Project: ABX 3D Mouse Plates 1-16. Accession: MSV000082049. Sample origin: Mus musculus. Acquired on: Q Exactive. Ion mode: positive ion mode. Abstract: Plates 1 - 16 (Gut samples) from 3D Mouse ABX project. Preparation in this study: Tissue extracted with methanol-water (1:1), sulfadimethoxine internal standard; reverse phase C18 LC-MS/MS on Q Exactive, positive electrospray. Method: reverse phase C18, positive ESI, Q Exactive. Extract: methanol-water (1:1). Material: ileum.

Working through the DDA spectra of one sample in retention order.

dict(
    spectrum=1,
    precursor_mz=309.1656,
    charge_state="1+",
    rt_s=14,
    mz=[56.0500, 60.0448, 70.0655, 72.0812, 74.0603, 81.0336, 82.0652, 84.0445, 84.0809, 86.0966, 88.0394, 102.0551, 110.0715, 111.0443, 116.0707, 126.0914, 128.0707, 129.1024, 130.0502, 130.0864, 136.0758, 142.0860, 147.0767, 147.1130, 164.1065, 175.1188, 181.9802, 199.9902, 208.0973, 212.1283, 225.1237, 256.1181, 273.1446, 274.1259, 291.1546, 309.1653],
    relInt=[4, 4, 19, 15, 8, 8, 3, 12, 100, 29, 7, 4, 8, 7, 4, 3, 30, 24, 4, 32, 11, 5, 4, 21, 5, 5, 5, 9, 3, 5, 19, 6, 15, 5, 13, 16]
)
Likely formula C12H24N2O7 ([M+H]+, ion C12H25N2O7+). Likely class: Carboxylic acids and derivatives. Estimated probability 0.95.
Fragment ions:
- m/z 309.1653 C12H25N2O7+ precursor
- m/z 291.1546 C12H23N2O6+ loss of H2O
- m/z 273.1446 C12H21N2O5+ loss of 2 H2O
- m/z 256.1181 C12H18NO5+ loss of 2 H2O + NH3
- m/z 225.1237 C11H17N2O3+ loss of CH8O4
- m/z 212.1283 C11H18NO3+ loss of CH7NO4
- m/z 164.1065 C10H14NO+
- m/z 147.1130 C6H15N2O2+
- m/z 142.0860 C7H12NO2+
- m/z 136.0758 C8H10NO+
- m/z 130.0864 C6H12NO2+
- m/z 129.1024 C6H13N2O+
- m/z 128.0707 C6H10NO2+
- m/z 111.0443 C6H7O2+
- m/z 88.0394 C3H6NO2+
- m/z 86.0966 C5H12N+
- m/z 84.0809 C5H10N+
- m/z 84.0445 C4H6NO+
- m/z 81.0336 C5H5O+
- m/z 74.0603 C3H8NO+
- m/z 72.0812 C4H10N+
- m/z 70.0655 C4H8N+
Structure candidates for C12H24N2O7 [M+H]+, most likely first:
- fructosyl-lysine, NC(CCCCNCC(=O)C(O)C(O)C(O)CO)C(=O)O, p=0.23
- NCCCCC(NCC(=O)C(O)C(O)C(O)CO)C(=O)O, p=0.11
- NCCCCC(NCC1(O)OC(CO)C(O)C1O)C(=O)O, p=0.04
- NCCCCC(NCC1(O)OCC(O)C(O)C1O)C(=O)O, p=0.04
- none of these, p=0.58

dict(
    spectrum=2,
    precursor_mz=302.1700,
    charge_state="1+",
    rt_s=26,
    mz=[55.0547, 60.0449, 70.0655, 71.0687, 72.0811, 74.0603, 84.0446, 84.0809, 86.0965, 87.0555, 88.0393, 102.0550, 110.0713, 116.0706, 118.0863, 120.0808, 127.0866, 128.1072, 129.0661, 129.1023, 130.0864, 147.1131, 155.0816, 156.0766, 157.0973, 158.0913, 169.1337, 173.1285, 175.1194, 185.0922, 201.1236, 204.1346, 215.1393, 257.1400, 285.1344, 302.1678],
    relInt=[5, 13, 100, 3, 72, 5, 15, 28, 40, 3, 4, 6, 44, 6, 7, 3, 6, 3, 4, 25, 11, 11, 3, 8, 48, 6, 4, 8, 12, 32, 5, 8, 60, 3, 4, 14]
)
Likely formula C13H23N3O5 ([M+H]+, ion C13H24N3O5+). Likely class: Carboxylic acids and derivatives. Estimated probability 0.97.
Fragment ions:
- m/z 302.1678 C13H24N3O5+ precursor
- m/z 215.1393 C10H19N2O3+ loss of C3H5NO2
- m/z 204.1346 C8H18N3O3+ loss of C5H6O2
- m/z 201.1236 C9H17N2O3+
- m/z 185.0922 C8H13N2O3+
- m/z 173.1285 C8H17N2O2+
- m/z 157.0973 C7H13N2O2+
- m/z 156.0766 C6H10N3O2+
- m/z 147.1131 C6H15N2O2+
- m/z 130.0864 C6H12NO2+
- m/z 129.1023 C6H13N2O+
- m/z 127.0866 C6H11N2O+
- m/z 118.0863 C5H12NO2+
- m/z 116.0706 C5H10NO2+
- m/z 110.0713 C5H8N3+
- m/z 102.0550 C4H8NO2+
- m/z 86.0965 C5H12N+
- m/z 84.0809 C5H10N+
- m/z 84.0446 C4H6NO+
- m/z 74.0603 C3H8NO+
- m/z 72.0811 C4H10N+
- m/z 70.0655 C4H8N+
- m/z 60.0449 C2H6NO+
- m/z 55.0547 C4H7+
Structure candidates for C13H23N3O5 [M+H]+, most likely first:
- Ser-Pro-Val, CC(C)C(NC(=O)C1CCCN1C(=O)C(N)CO)C(=O)O, p=0.15
- Ser-Val-Pro, CC(C)C(NC(=O)C(N)CO)C(=O)N1CCCC1C(=O)O, p=0.10
- Pro-Ser-Val, CC(C)C(NC(=O)C(CO)NC(=O)C1CCCN1)C(=O)O, p=0.07
- none of these, p=0.68

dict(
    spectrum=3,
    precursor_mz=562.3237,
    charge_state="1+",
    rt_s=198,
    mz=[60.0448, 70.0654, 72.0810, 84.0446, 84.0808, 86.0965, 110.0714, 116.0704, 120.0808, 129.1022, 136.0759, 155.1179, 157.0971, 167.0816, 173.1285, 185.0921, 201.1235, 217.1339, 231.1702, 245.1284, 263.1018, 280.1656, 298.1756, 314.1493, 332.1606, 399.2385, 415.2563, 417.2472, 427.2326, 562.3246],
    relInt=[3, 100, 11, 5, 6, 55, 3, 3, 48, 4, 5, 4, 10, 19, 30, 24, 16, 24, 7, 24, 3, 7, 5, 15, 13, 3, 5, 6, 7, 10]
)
Likely formula C28H43N5O7 ([M+H]+, ion C28H44N5O7+). Likely class: Polypeptides. Estimated probability 0.99.
Fragment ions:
- m/z 562.3246 C28H44N5O7+ precursor
- m/z 427.2326 C23H31N4O4+
- m/z 415.2563 C19H35N4O6+
- m/z 332.1606 C17H22N3O4+
- m/z 314.1493 C17H20N3O3+
- m/z 298.1756 C14H24N3O4+
- m/z 280.1656 C14H22N3O3+
- m/z 245.1284 C14H17N2O2+
- m/z 231.1702 C11H23N2O3+
- m/z 217.1339 C13H17N2O+
- m/z 201.1235 C9H17N2O3+
- m/z 185.0921 C8H13N2O3+
- m/z 173.1285 C8H17N2O2+
- m/z 167.0816 C8H11N2O2+
- m/z 157.0971 C7H13N2O2+
- m/z 155.1179 C8H15N2O+
- m/z 136.0759 C8H10NO+
- m/z 120.0808 C8H10N+
- m/z 86.0965 C5H12N+
- m/z 84.0808 C5H10N+
- m/z 84.0446 C4H6NO+
- m/z 72.0810 C4H10N+
- m/z 70.0654 C4H8N+
Structure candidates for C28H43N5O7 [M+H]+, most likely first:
- CCC(C)C(NC(=O)C(CO)NC(=O)C1CCCN1C(=O)C(N)Cc1ccccc1)C(=O)NC(C(=O)O)C(C)C (in silico), p=0.19
- none of these, p=0.81

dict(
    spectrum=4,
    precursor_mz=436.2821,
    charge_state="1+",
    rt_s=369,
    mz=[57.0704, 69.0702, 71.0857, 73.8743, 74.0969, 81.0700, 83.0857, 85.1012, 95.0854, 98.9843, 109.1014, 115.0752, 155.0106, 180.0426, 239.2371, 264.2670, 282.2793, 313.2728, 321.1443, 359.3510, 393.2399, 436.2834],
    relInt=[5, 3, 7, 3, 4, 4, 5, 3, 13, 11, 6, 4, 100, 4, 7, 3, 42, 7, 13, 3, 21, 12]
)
Lipid CAR 16:1 (C23H43NO4, [M+K]+); chains and positions are not fixed. This ion alone may not settle the call. Estimated probability 0.91.
Fragment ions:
- m/z 436.2834 C23H43KNO4+ precursor
- m/z 393.2399 C21H38KO4+ loss of C2H5N
- m/z 313.2728 C19H37O3+
- m/z 282.2793 C18H36NO+
- m/z 239.2371 C16H31O+
- m/z 155.0106 C5H8KO3+
- m/z 109.1014 C8H13+
- m/z 98.9843 C2H4KO2+
- m/z 95.0854 C7H11+
- m/z 83.0857 C6H11+
- m/z 71.0857 C5H11+
- m/z 57.0704 C4H9+

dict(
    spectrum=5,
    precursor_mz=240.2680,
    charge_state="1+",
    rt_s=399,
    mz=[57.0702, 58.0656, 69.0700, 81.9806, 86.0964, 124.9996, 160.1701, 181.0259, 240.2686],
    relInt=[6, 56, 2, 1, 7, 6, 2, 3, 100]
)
Ion formula C16H34N+; adduct and structure open. Estimated probability 0.98.
Fragment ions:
- m/z 240.2686 C16H34N+ precursor
- m/z 86.0964 C5H12N+
- m/z 58.0656 C3H8N+
- m/z 57.0702 C4H9+
Structure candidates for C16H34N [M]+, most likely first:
- dimethyl-prop-2-enyl-undecylazanium, C=CC[N+](C)(C)CCCCCCCCCCC, p=0.32
- none of these, p=0.68

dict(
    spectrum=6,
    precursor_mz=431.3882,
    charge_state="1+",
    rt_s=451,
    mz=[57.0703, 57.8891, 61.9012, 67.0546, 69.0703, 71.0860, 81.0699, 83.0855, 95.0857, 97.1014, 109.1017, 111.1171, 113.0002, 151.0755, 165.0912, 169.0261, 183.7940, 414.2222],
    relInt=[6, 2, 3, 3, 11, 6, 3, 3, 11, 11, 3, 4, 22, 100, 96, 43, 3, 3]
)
Ion formula C29H51O2+; adduct and structure open. Likely class: Prenol lipids. Estimated probability 1.00.
Fragment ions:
- m/z 165.0912 C10H13O2+
- m/z 151.0755 C9H11O2+
- m/z 111.1171 C8H15+
- m/z 97.1014 C7H13+
- m/z 95.0857 C7H11+
- m/z 71.0860 C5H11+
- m/z 69.0703 C5H9+
- m/z 57.0703 C4H9+
Structure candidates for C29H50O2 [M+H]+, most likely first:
- alpha-Tocopherol, Cc1c(C)c2c(c(C)c1O)CCC(C)(CCCC(C)CCCC(C)CCCC(C)C)O2, p=0.08
- CCc1c(O)cc(C)c2c1CCC(C)(CCCC(C)CCCC(C)CCCC(C)C)O2, p=0.04
- CC1=C(C)C(=O)C(CCC(C)(C)CCCC(C)CCCC(C)CCCC(C)C)=CC1=O (in silico), p=0.03
- none of these, p=0.85

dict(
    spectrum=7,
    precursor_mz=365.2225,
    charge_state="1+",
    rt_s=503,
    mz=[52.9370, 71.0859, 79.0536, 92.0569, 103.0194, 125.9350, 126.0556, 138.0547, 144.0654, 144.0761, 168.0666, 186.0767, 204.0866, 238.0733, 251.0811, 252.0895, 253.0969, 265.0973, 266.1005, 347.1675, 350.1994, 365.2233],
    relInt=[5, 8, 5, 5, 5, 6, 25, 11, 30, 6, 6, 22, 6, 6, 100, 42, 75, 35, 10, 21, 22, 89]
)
Likely formula C23H28N2O2 ([M+H]+, ion C23H29N2O2+). Likely class: Anthracenes. Estimated probability 0.94.
Fragment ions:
- m/z 365.2233 C23H29N2O2+ precursor
- m/z 350.1994 C22H26N2O2+•
- m/z 265.0973 C16H13N2O2+
- m/z 253.0969 C15H13N2O2+
- m/z 252.0895 C15H12N2O2+•
- m/z 251.0811 C15H11N2O2+
- m/z 138.0547 C7H8NO2+
- m/z 126.0556 C6H8NO2+
- m/z 79.0536 C6H7+
- m/z 71.0859 C5H11+
Structure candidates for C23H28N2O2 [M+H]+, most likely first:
- 1-(methylamino)-4-(octylamino)anthracene-9,10-dione, CCCCCCCCNc1ccc(NC)c2c1C(=O)c1ccccc1C2=O, p=0.47
- 1-(2-ethylhexylamino)-4-(methylamino)anthracene-9,10-dione, CCCCC(CC)CNc1ccc(NC)c2c1C(=O)c1ccccc1C2=O, p=0.18
- none of these, p=0.35
